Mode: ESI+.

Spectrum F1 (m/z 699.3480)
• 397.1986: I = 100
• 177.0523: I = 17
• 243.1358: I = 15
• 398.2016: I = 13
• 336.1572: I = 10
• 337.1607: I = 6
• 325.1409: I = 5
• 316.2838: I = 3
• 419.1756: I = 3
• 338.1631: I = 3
Not annotated. RT = 336 s

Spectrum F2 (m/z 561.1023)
• 561.1023: I = 100 C29H21O12+ precursor
• 543.0925: I = 64 C29H19O11+ (H2O lost)
• 497.0868: I = 60 C28H17O9+ (CH2O2 + H2O lost)
• 481.0919: I = 42 C28H17O8+ (CH4O4 lost)
• 273.0394: I = 32 C14H9O6+
• 525.0817: I = 26 C29H17O10+ (2 H2O lost)
• 499.1025: I = 25 C28H19O9+ (CH2O3 lost)
• 245.0445: I = 20 C13H9O5+
• 515.0974: I = 19 C28H19O10+ (CH2O2 lost)
• 285.0394: I = 17 C15H9O6+
• 325.0344: I = 15 C17H9O7+
• 469.0928: I = 14 C27H17O8+ (C2H4O4 lost)
• 271.0602: I = 11 C15H11O5+
• 471.1079: I = 10 C27H19O8+ (C2H2O4 lost)
• 544.0961: I = 10
• 451.0819: I = 10 C27H15O7+ (C2H6O5 lost)
• 453.0984: I = 9 C27H17O7+ (C2H4O5 lost)
• 498.0903: I = 9
• 479.0764: I = 9 C28H15O8+ (CH6O4 lost)
• 203.0340: I = 9 C11H7O4+
• 217.0497: I = 9 C12H9O4+
• 482.0664: I = 8
The ion is C29H21O12+. RT = 336 s

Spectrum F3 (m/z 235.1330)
• 235.1327: I = 100 C14H19O3+ precursor
• 175.1118: I = 34 C12H15O+ (C2H4O2 lost)
• 217.0861: I = 33
• 203.1067: I = 29 C13H15O2+ (CH4O lost)
• 159.1169: I = 27 C12H15+ (C2H4O3 lost)
• 157.1012: I = 22 C12H13+ (C2H6O3 lost)
• 189.1275: I = 22 C13H17O+ (CH2O2 lost)
• 185.0961: I = 20 C13H13O+ (CH6O2 lost)
• 161.0961: I = 14 C11H13O+ (C3H6O2 lost)
• 191.1431: I = 13 C13H19O+ (CO2 lost)
• 147.1169: I = 13 C11H15+ (C3H4O3 lost)
• 189.0912: I = 13 C12H13O2+ (C2H6O lost)
• 175.0755: I = 12 C11H11O2+ (C3H8O lost)
• 193.1224: I = 11 C12H17O2+ (C2H2O lost)
• 119.0856: I = 11 C9H11+ (C5H8O3 lost)
• 176.1194: I = 10 C12H16O+•
• 217.1205: I = 9
• 131.0856: I = 9 C10H11+ (C4H8O3 lost)
• 207.1378: I = 9 C13H19O2+ (CO lost)
• 105.0699: I = 8 C8H9+ (C6H10O3 lost)
• 142.0777: I = 8 C11H10+•
• 95.0491: I = 8 C6H7O+ (C8H12O2 lost)
The ion is C14H19O3+. RT = 336 s

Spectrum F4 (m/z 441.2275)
• 277.1070: I = 100 C15H17O5+ (C11H16O lost)
• 441.2269: I = 97 C26H33O6+ precursor
• 215.0702: I = 15 C13H11O3+
• 187.0754: I = 13 C12H11O2+
• 249.1120: I = 12 C14H17O4+ (C12H16O2 lost)
• 259.0966: I = 12 C15H15O4+ (C11H18O2 lost)
• 233.0809: I = 11 C13H13O4+
• 278.1104: I = 10
• 159.0804: I = 8 C11H11O+
• 205.0860: I = 8 C12H13O3+
• 203.1066: I = 7 C13H15O2+
• 231.1016: I = 5 C14H15O3+
• 161.0961: I = 4 C11H13O+
• 109.1012: I = 4
• 81.0699: I = 4
• 189.0911: I = 3
• 219.1013: I = 3
• 145.0648: I = 3
• 95.0855: I = 2
• 147.1168: I = 2
• 105.0699: I = 2
• 395.2209: I = 2
The ion is C26H33O6+. RT = 337 s

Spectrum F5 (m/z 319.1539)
• 319.1538: I = 100 C18H23O5+ precursor
• 301.1434: I = 41 C18H21O4+ (H2O lost)
• 246.0887: I = 14 C14H14O4+•
• 179.0339: I = 11 C9H7O4+ (C9H16O lost)
• 257.1537: I = 9 C17H21O2+ (CH2O3 lost)
• 197.0446: I = 8 C9H9O5+ (C9H14 lost)
• 302.1468: I = 5
• 245.0807: I = 3 C14H13O4+ (C4H10O lost)
• 229.1586: I = 2 C16H21O+ (C2H2O4 lost)
• 153.0183: I = 2 C7H5O4+ (C11H18O lost)
• 79.0543: I = 2 C6H7+
• 171.0286: I = 2 C7H7O5+ (C11H16 lost)
• 247.0935: I = 2
• 177.0910: I = 1
• 283.1329: I = 1
• 219.0650: I = 1
• 229.0863: I = 1
• 258.1569: I = 1
• 201.1273: I = 1
• 264.0989: I = 1
• 95.0491: I = 1
• 135.1167: I = 1
Likely formula C18H22O5 ([M+H]+, ion C18H23O5+). RT = 338 s

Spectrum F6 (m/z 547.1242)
• 273.0755: I = 100 C15H13O5+
• 243.0652: I = 89 C14H11O4+
• 272.0679: I = 79 C15H12O5+•
• 231.0652: I = 42 C13H11O4+
• 271.0602: I = 35 C15H11O5+
• 257.0445: I = 30 C14H9O5+
• 529.1135: I = 30 C29H21O10+ (H2O lost)
• 247.0601: I = 26 C13H11O5+
• 203.0703: I = 22 C12H11O3+
• 259.0601: I = 19 C14H11O5+
• 219.0652: I = 16 C12H11O4+
• 275.0549: I = 11 C14H11O6+
• 201.0546: I = 10 C12H9O3+
• 274.0791: I = 8
• 175.0754: I = 7 C11H11O2+
• 258.0516: I = 7
• 457.1285: I = 7 C27H21O7+ (C2H2O4 lost)
• 229.0495: I = 7 C13H9O4+
• 244.0688: I = 7
• 485.1228: I = 6 C28H21O8+ (CH2O3 lost)
• 511.1028: I = 6 C29H19O9+ (2 H2O lost)
• 455.1125: I = 5 C27H19O7+ (C2H4O4 lost)
Likely formula C29H22O11 ([M+H]+, ion C29H23O11+). RT = 339 s

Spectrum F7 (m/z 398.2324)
• 370.2376: I = 100 C23H32NO3+ (CO lost)
• 304.1543: I = 93 C17H22NO4+ (C7H10 lost)
• 210.1126: I = 67 C11H16NO3+ (C13H16O lost)
• 398.2333: I = 65 C24H32NO4+ precursor
• 188.0554: I = 62
• 245.1512: I = 47
• 173.1325: I = 42 C13H17+
• 152.0343: I = 42 C7H6NO3+
• 177.0523: I = 41
• 84.0444: I = 36 C4H6NO+
• 166.0863: I = 33 C9H12NO2+
• 192.1020: I = 31 C11H14NO2+
• 227.1795: I = 31 C17H23+ (C7H9NO4 lost)
• 170.0448: I = 27 C7H8NO4+
• 229.1951: I = 24 C17H25+ (C7H7NO4 lost)
• 199.1483: I = 24 C15H19+ (C9H13NO4 lost)
• 380.2217: I = 23 C24H30NO3+ (H2O lost)
• 286.1440: I = 23 C17H20NO3+ (C7H12O lost)
• 105.0700: I = 22 C8H9+
• 326.2112: I = 22 C21H28NO2+ (C3H4O2 lost)
• 159.1169: I = 22 C12H15+
• 201.1638: I = 19 C15H21+ (C9H11NO4 lost)
Likely formula C24H31NO4 ([M+H]+, ion C24H32NO4+). RT = 340 s.
Structure candidates for C24H31NO4 [M+H]+, most likely first: Altercrasin E, CC=CC1C=C2C=CC3CC(C)CCC3C2(C)C(=O)C12C(=O)NC(C(C)O)C2=O (0.10); CC=CC=CC1C=CC2CC(C)C=CC2C1(C)C(O)=C1C(=O)NC(C(C)O)C1=O (in silico) (0.10); something else (0.80)

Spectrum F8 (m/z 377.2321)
• 377.2325: I = 100 C22H33O5+ precursor
• 123.0441: I = 92 C7H7O2+
• 95.0492: I = 56 C6H7O+
• 223.1693: I = 56 C14H23O2+ (C8H10O3 lost)
• 359.2216: I = 51 C22H31O4+ (H2O lost)
• 309.1849: I = 45 C21H25O2+ (CH8O3 lost)
• 155.0703: I = 43 C8H11O3+
• 327.1953: I = 40 C21H27O3+ (CH6O2 lost)
• 205.1588: I = 34 C14H21O+ (C8H12O4 lost)
• 336.1571: I = 31
• 95.0855: I = 26 C7H11+
• 81.0699: I = 24 C6H9+
• 345.2057: I = 24 C21H29O4+ (CH4O lost)
• 341.2110: I = 23 C22H29O3+ (2 H2O lost)
• 281.1900: I = 23 C20H25O+ (C2H8O4 lost)
• 107.0855: I = 23 C8H11+
• 299.2003: I = 23 C20H27O2+ (C2H6O3 lost)
• 201.0912: I = 22 C13H13O2+ (C9H20O3 lost)
• 235.1324: I = 19 C14H19O3+ (C8H14O2 lost)
• 211.1119: I = 18
• 125.0598: I = 17 C7H9O2+
• 233.1170: I = 15 C14H17O3+ (C8H16O2 lost)
The ion is C22H33O5+. RT = 340 s

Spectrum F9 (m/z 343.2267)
• 109.1012: I = 100 C8H13+
• 343.2270: I = 33 C22H31O3+ precursor
• 95.0492: I = 19 C6H7O+
• 123.0441: I = 18 C7H7O2+
• 155.0704: I = 14 C8H11O3+ (C14H20 lost)
• 67.0544: I = 14 C5H7+
• 189.1638: I = 13 C14H21+ (C8H10O3 lost)
• 187.1482: I = 11 C14H19+ (C8H12O3 lost)
• 147.1169: I = 11 C11H15+ (C11H16O3 lost)
• 261.1487: I = 10 C16H21O3+ (C6H10 lost)
• 145.1012: I = 10 C11H13+ (C11H18O3 lost)
• 325.2164: I = 9 C22H29O2+ (H2O lost)
• 107.0856: I = 9 C8H11+
• 311.2007: I = 9 C21H27O2+ (CH4O lost)
• 293.1899: I = 8 C21H25O+ (CH6O2 lost)
• 235.1327: I = 8 C14H19O3+ (C8H12 lost)
• 133.1013: I = 8 C10H13+
• 287.1643: I = 7 C18H23O3+ (C4H8 lost)
• 81.0699: I = 7 C6H9+
• 119.0856: I = 6 C9H11+
• 283.2056: I = 6 C20H27O+ (C2H4O2 lost)
• 110.1045: I = 5
The ion is C22H31O3+. RT = 341 s

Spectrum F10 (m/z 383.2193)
• 383.2191: I = 100 C22H32NaO4+ precursor
• 229.1564: I = 49 C14H22NaO+ (C8H10O3 lost)
• 177.0522: I = 30 C8H10NaO3+
• 341.1357: I = 18
• 342.1390: I = 10
• 230.1598: I = 5
• 178.0557: I = 1
• 343.1414: I = 1
Likely formula C22H32O4 ([M+Na]+, ion C22H32NaO4+). RT = 341 s.
Structure candidates for C22H32O4 [M+Na]+, most likely first: Tricycloalternarene 10b, COC1CCC2=C(CC3C(C(C)CCC=C(C)CO)=CCC3(C)O2)C1=O (0.10); something else (0.90)

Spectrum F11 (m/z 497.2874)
• 497.2874: I = 100 C28H42NaO6+ precursor
• 371.2190: I = 32 C21H32NaO4+ (C7H10O2 lost)
• 372.2224: I = 4
• 479.1275: I = 1
• 412.2446: I = 1
• 282.0765: I = 1
Likely formula C28H42O6 ([M+Na]+, ion C28H42NaO6+). RT = 341 s

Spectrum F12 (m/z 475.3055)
• 71.0856: I = 100 C5H11+
• 331.2267: I = 87 C21H31O3+ (C7H12O3 lost)
• 127.0754: I = 50 C7H11O2+
• 213.1275: I = 30 C15H17O+
• 231.1380: I = 30 C15H19O2+
• 123.0805: I = 22 C8H11O+
• 243.1380: I = 21 C16H19O2+
• 313.2163: I = 17 C21H29O2+ (C7H14O4 lost)
• 81.0699: I = 16 C6H9+
• 187.0754: I = 16 C12H11O2+
• 189.0912: I = 13 C12H13O2+
• 217.1224: I = 13 C14H17O2+
• 332.2301: I = 12
• 171.1169: I = 10 C13H15+
• 99.0805: I = 10 C6H11O+
• 215.1431: I = 10 C15H19O+
• 109.0649: I = 9 C7H9O+
• 83.0856: I = 9 C6H11+
• 189.1273: I = 8 C13H17O+
• 378.0508: I = 7
• 349.2374: I = 7 C21H33O4+ (C7H10O2 lost)
• 434.1133: I = 7
The ion is C28H43O6+. RT = 341 s

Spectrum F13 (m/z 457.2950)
• 243.1381: I = 100 C16H19O2+
• 313.2163: I = 51 C21H29O2+ (C7H12O3 lost)
• 127.0754: I = 37 C7H11O2+
• 215.1432: I = 31 C15H19O+
• 197.1326: I = 24 C15H17+
• 183.1170: I = 23 C14H15+
• 161.1326: I = 15 C12H17+
• 81.0700: I = 15 C6H9+
• 119.0856: I = 10 C9H11+
• 244.1417: I = 9
• 107.0856: I = 9 C8H11+
• 189.0912: I = 9 C12H13O2+
• 109.0649: I = 8 C7H9O+
• 177.1639: I = 8 C13H21+
• 188.0556: I = 8
• 173.1326: I = 7 C13H17+
• 398.2326: I = 7
• 201.1276: I = 7 C14H17O+
• 155.0855: I = 7 C12H11+
• 314.2196: I = 7
• 210.0373: I = 7
• 71.0857: I = 6 C5H11+
The ion is C28H41O5+. RT = 341 s

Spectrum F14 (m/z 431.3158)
• 253.1951: I = 100 C19H25+ (C8H18O4 lost)
• 413.3050: I = 98 C27H41O3+ (H2O lost)
• 431.3153: I = 92 C27H43O4+ precursor
• 113.0597: I = 51 C6H9O2+
• 85.0648: I = 47 C5H9O+
• 395.2943: I = 43 C27H39O2+ (2 H2O lost)
• 271.2058: I = 30 C19H27O+ (C8H16O3 lost)
• 215.1795: I = 25 C16H23+
• 414.3083: I = 21
• 283.2419: I = 18 C21H31+ (C6H12O4 lost)
• 269.1901: I = 16 C19H25O+ (C8H18O3 lost)
• 377.2838: I = 13 C27H37O+ (3 H2O lost)
• 254.1987: I = 13
• 251.1795: I = 13
• 67.0544: I = 9 C5H7+
• 121.1012: I = 8 C9H13+
• 355.2625: I = 8 C24H35O2+ (C3H8O2 lost)
• 396.2976: I = 8
• 119.0855: I = 7 C9H11+
• 281.2262: I = 6 C21H29+ (C6H14O4 lost)
• 95.0492: I = 6 C6H7O+
• 159.1169: I = 6 C12H15+
Tentative composition C27H43O4+. Likely class: Steroids and steroid derivatives. RT = 342 s

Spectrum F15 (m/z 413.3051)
• 253.1952: I = 100 C19H25+ (C8H16O3 lost)
• 271.2058: I = 72 C19H27O+ (C8H14O2 lost)
• 413.3051: I = 56 C27H41O3+ precursor
• 85.0648: I = 46 C5H9O+
• 113.0598: I = 31 C6H9O2+
• 395.2943: I = 21 C27H39O2+ (H2O lost)
• 254.1987: I = 13
• 283.2419: I = 11 C21H31+ (C6H10O3 lost)
• 143.0856: I = 11 C11H11+
• 67.0544: I = 11 C5H7+
• 159.1169: I = 10 C12H15+
• 272.2092: I = 9
• 281.2263: I = 9 C21H29+ (C6H12O3 lost)
• 377.2839: I = 9 C27H37O+ (2 H2O lost)
• 145.1012: I = 7 C11H13+
• 147.1168: I = 7 C11H15+
• 157.1012: I = 7 C12H13+
• 71.0493: I = 7 C4H7O+
• 171.1169: I = 6 C13H15+
• 121.1012: I = 6 C9H13+
• 173.1328: I = 6 C13H17+
• 95.0856: I = 6 C7H11+
The ion is C27H41O3+. RT = 342 s

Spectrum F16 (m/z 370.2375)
• 210.1125: I = 100 C11H16NO3+ (C12H16 lost)
• 370.2381: I = 93 C23H32NO3+ precursor
• 161.1325: I = 34 C12H17+
• 105.0699: I = 28 C8H9+
• 227.1794: I = 26 C17H23+ (C6H9NO3 lost)
• 166.0863: I = 23 C9H12NO2+
• 84.0444: I = 18 C4H6NO+
• 135.0441: I = 17 C8H7O2+
• 187.1482: I = 16 C14H19+ (C9H13NO3 lost)
• 192.1019: I = 13 C11H14NO2+ (C12H18O lost)
• 173.1325: I = 12 C13H17+ (C10H15NO3 lost)
• 326.2111: I = 10 C21H28NO2+ (C2H4O lost)
• 138.0551: I = 9 C7H8NO2+
• 109.0649: I = 9 C7H9O+
• 201.1638: I = 8 C15H21+ (C8H11NO3 lost)
• 156.0656: I = 6 C7H10NO3+
• 211.1159: I = 6
• 159.1170: I = 6 C12H15+
• 225.1638: I = 5 C17H21+ (C6H11NO3 lost)
• 164.1070: I = 5 C10H14NO+
• 246.1126: I = 5 C14H16NO3+ (C9H16 lost)
• 202.0862: I = 4
The ion is C23H32NO3+. RT = 343 s

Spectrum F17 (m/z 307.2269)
• 289.2160: I = 100 C19H29O2+ (H2O lost)
• 81.0699: I = 98 C6H9+
• 133.1013: I = 85 C10H13+ (C9H18O3 lost)
• 93.0699: I = 75 C7H9+
• 147.1169: I = 74 C11H15+ (C8H16O3 lost)
• 121.1012: I = 71 C9H13+ (C10H18O3 lost)
• 119.0856: I = 66 C9H11+ (C10H20O3 lost)
• 67.0544: I = 65 C5H7+
• 95.0856: I = 60 C7H11+
• 105.0700: I = 60 C8H9+
• 107.0856: I = 55 C8H11+
• 239.1795: I = 55 C18H23+ (CH8O3 lost)
• 257.1900: I = 55 C18H25O+ (CH6O2 lost)
• 91.0543: I = 52 C7H7+
• 275.2006: I = 51 C18H27O2+ (CH4O lost)
• 101.0598: I = 51 C5H9O2+
• 137.0598: I = 50 C8H9O2+ (C11H22O lost)
• 161.1325: I = 49 C12H17+ (C7H14O3 lost)
• 123.1169: I = 48 C9H15+ (C10H16O3 lost)
• 109.1012: I = 47 C8H13+ (C11H18O3 lost)
• 215.1796: I = 44 C16H23+ (C3H8O3 lost)
• 129.0547: I = 42 C6H9O3+ (C13H22 lost)
The ion is C19H31O3+. RT = 344 s

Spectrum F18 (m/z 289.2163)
• 289.2163: I = 100 C19H29O2+ precursor
• 215.1796: I = 26 C16H23+ (C3H6O2 lost)
• 257.1901: I = 26 C18H25O+ (CH4O lost)
• 239.1795: I = 22 C18H23+ (CH6O2 lost)
• 147.1170: I = 22 C11H15+ (C8H14O2 lost)
• 133.1013: I = 21 C10H13+ (C9H16O2 lost)
• 119.0856: I = 17 C9H11+ (C10H18O2 lost)
• 135.0805: I = 17 C9H11O+ (C10H18O lost)
• 173.1326: I = 15 C13H17+ (C6H12O2 lost)
• 95.0856: I = 14 C7H11+ (C12H18O2 lost)
• 161.1325: I = 14 C12H17+ (C7H12O2 lost)
• 81.0700: I = 13 C6H9+
• 105.0700: I = 12 C8H9+ (C11H20O2 lost)
• 107.0855: I = 12 C8H11+ (C11H18O2 lost)
• 159.1169: I = 12 C12H15+ (C7H14O2 lost)
• 109.1013: I = 12 C8H13+ (C11H16O2 lost)
• 121.1013: I = 11 C9H13+ (C10H16O2 lost)
• 91.0543: I = 11 C7H7+ (C12H22O2 lost)
• 93.0699: I = 11 C7H9+ (C12H20O2 lost)
• 229.1591: I = 10 C16H21O+ (C3H8O lost)
• 67.0544: I = 9 C5H7+
• 145.1013: I = 9 C11H13+ (C8H16O2 lost)
The ion is C19H29O2+. RT = 344 s

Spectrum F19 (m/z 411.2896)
• 269.1902: I = 100 C19H25O+ (C8H14O2 lost)
• 85.0649: I = 58 C5H9O+
• 113.0598: I = 40 C6H9O2+
• 411.2893: I = 36 C27H39O3+ precursor
• 393.2789: I = 16 C27H37O2+ (H2O lost)
• 251.1796: I = 14 C19H23+ (C8H16O3 lost)
• 297.2213: I = 13 C21H29O+ (C6H10O2 lost)
• 270.1935: I = 13
• 67.0544: I = 11 C5H7+
• 299.2369: I = 10 C21H31O+ (C6H8O2 lost)
• 159.1169: I = 10 C12H15+
• 145.1013: I = 8 C11H13+
• 199.1483: I = 7 C15H19+
• 281.2262: I = 7 C21H29+ (C6H10O3 lost)
• 353.2477: I = 6 C24H33O2+ (C3H6O lost)
• 211.1482: I = 5 C16H19+
• 95.0856: I = 5 C7H11+
• 57.0702: I = 5 C4H9+
• 173.1327: I = 5 C13H17+
• 123.0805: I = 4 C8H11O+
• 71.0493: I = 4 C4H7O+
• 375.2681: I = 4 C27H35O+ (2 H2O lost)
The ion is C27H39O3+. RT = 344 s

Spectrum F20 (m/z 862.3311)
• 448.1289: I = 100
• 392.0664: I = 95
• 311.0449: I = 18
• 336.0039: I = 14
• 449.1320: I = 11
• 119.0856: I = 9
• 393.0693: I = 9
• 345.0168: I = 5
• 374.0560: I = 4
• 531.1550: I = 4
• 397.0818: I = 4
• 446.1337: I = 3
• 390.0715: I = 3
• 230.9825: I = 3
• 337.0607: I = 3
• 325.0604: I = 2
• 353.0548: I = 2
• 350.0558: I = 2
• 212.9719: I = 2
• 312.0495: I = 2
No confident match or formula. RT = 345 s

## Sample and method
Organism or sample type: Alternaria
Instrument: Q Exactive
Study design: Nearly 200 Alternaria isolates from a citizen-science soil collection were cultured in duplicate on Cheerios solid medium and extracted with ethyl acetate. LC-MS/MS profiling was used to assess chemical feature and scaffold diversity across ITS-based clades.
Extract: ethyl acetate
Method: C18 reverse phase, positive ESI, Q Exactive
Time: 3 weeks
Material: fungal culture extract
Title: Chemical and Genetic Fungal Diversity
Repository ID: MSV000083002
